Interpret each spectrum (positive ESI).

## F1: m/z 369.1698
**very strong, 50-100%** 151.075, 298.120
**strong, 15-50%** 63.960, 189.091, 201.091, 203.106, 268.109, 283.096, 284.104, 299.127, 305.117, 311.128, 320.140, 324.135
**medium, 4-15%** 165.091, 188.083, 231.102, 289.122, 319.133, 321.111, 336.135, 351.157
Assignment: Level 2: eudesmin | C22H26O6 | [M+H-H2O]+ | c1(OC)cc(C2OCC3C(c4ccc(OC)c(OC)c4)OCC23)ccc1OC. RT 244 s.
Annotated peaks: m/z 151.075 C9H11O2+; m/z 165.091 C10H13O2+; m/z 188.083 C12H12O2+•; m/z 189.091 C12H13O2+; m/z 201.091 C13H13O2+; m/z 203.106 C13H15O2+; m/z 231.102 C14H15O3+; m/z 268.109 C17H16O3+•; m/z 283.096 C17H15O4+ (C5H10O lost); m/z 284.104 C17H16O4+•; m/z 289.122 C20H17O2+ (C2H8O3 lost); m/z 298.120 C18H18O4+•; m/z 299.127 C18H19O4+ (C4H6O lost); m/z 305.117 C20H17O3+ (C2H8O2 lost); m/z 311.128 C19H19O4+ (C3H6O lost); m/z 319.133 C21H19O3+ (CH6O2 lost); m/z 320.140 C21H20O3+•; m/z 321.111 C20H17O4+ (C2H8O lost); m/z 324.135 C20H20O4+•; m/z 336.135 C21H20O4+•

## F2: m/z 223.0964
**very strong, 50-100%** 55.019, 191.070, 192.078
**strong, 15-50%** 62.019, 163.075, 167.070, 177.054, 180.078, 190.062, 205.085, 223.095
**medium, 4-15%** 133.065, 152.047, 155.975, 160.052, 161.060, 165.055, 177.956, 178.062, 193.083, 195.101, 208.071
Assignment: Formula C12H14O4, ion [M+H]+. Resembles 3,4,5-trimethoxycinnamic aldehyde (COc1cc(C=CC=O)cc(OC)c1OC) but not peak for peak; possibly an isomer. Alternative with the same formula: Apiole (C=CCc1cc(OC)c2c(c1OC)OCO2). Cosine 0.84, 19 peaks. RT 191 s.
Annotated peaks: m/z 55.019 C3H3O+; m/z 133.065 C9H9O+ (C3H6O3 lost); m/z 161.060 C10H9O2+ (C2H6O2 lost); m/z 163.075 C10H11O2+ (C2H4O2 lost); m/z 165.055 C9H9O3+ (C3H6O lost); m/z 167.070 C9H11O3+ (C3H4O lost); m/z 177.054 C10H9O3+ (C2H6O lost); m/z 180.078 C10H12O3+•; m/z 190.062 C11H10O3+•; m/z 191.070 C11H11O3+ (CH4O lost); m/z 192.078 C11H12O3+•; m/z 195.101 C11H15O3+ (CO lost); m/z 205.085 C12H13O3+ (H2O lost); m/z 223.095 precursor

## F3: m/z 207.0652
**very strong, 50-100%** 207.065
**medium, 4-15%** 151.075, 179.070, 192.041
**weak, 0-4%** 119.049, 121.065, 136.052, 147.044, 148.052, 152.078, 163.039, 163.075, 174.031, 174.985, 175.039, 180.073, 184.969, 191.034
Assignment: Putatively Scoparone (C11H10O4, [M+H]+): COc1cc2ccc(=O)oc2cc1OC. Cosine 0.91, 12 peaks. RT 152 s.
Annotated peaks: m/z 121.065 C8H9O+ (C3H2O3 lost); m/z 136.052 C8H8O2+•; m/z 148.052 C9H8O2+•; m/z 151.075 C9H11O2+ (C2O2 lost); m/z 163.039 C9H7O3+ (C2H4O lost); m/z 163.075 C10H11O2+ (CO2 lost); m/z 179.070 C10H11O3+ (CO lost); m/z 191.034 C10H7O4+ (CH4 lost); m/z 192.041 C10H8O4+•; m/z 207.065 precursor

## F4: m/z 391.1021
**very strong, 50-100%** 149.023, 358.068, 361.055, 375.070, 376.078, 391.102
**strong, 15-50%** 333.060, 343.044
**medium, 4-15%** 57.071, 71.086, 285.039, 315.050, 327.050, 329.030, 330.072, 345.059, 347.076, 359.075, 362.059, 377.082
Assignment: Tentative: 5,7-dihydroxy-2-(3-hydroxy-4,5-dimethoxyphenyl)-3,6-dimethoxy-4H-chromen-4-one (C19H18O9, [M+H]+), COc1cc(-c2oc3cc(O)c(OC)c(O)c3c(=O)c2OC)cc(O)c1OC, or a close isomer. RT 220 s.
Annotated peaks: m/z 149.023 C8H5O3+; m/z 285.039 C15H9O6+; m/z 315.050 C16H11O7+ (C3H8O2 lost); m/z 327.050 C17H11O7+ (C2H8O2 lost); m/z 329.030 C16H9O8+ (C3H10O lost); m/z 333.060 C16H13O8+ (C3H6O lost); m/z 343.044 C17H11O8+ (C2H8O lost); m/z 345.059 C17H13O8+ (C2H6O lost); m/z 347.076 C17H15O8+ (C2H4O lost); m/z 358.068 C18H14O8+•; m/z 361.055 C17H13O9+ (C2H6 lost); m/z 375.070 C18H15O9+ (CH4 lost); m/z 376.078 C18H16O9+•; m/z 391.102 precursor

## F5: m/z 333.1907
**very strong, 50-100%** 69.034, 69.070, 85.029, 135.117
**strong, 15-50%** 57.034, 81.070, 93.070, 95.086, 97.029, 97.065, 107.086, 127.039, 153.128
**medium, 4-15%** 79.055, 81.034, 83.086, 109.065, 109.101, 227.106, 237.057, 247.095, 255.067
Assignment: C16H28O7, [M+H]+: 2-(hydroxymethyl)-6-[4-(hydroxymethyl)-1-propan-2-ylcyclohex-3-en-1-yl]oxyoxane-3,4,5-triol or an isomer (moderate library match). C1(OC2(C(C)C)CC=C(CO)CC2)OC(CO)C(O)C(O)C1O. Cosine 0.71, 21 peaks. RT 189 s.
Annotated peaks: m/z 57.034 C3H5O+; m/z 69.034 C4H5O+; m/z 69.070 C5H9+; m/z 79.055 C6H7+; m/z 81.034 C5H5O+; m/z 81.070 C6H9+; m/z 83.086 C6H11+; m/z 85.029 C4H5O2+; m/z 93.070 C7H9+; m/z 95.086 C7H11+; m/z 97.029 C5H5O2+; m/z 97.065 C6H9O+; m/z 107.086 C8H11+; m/z 109.101 C8H13+; m/z 127.039 C6H7O3+; m/z 135.117 C10H15+; m/z 153.128 C10H17O+

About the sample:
Source: Euphorbiaceae
Acquired on: Q-Exactive Plus
Preparation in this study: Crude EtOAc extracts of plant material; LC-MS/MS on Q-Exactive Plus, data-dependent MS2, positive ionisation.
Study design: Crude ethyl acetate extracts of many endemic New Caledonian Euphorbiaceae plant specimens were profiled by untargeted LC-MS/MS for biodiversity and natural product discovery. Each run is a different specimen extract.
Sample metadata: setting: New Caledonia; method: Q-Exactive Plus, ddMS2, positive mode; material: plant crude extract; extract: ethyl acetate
Title: New Caledonian Euphorbiaceae part2
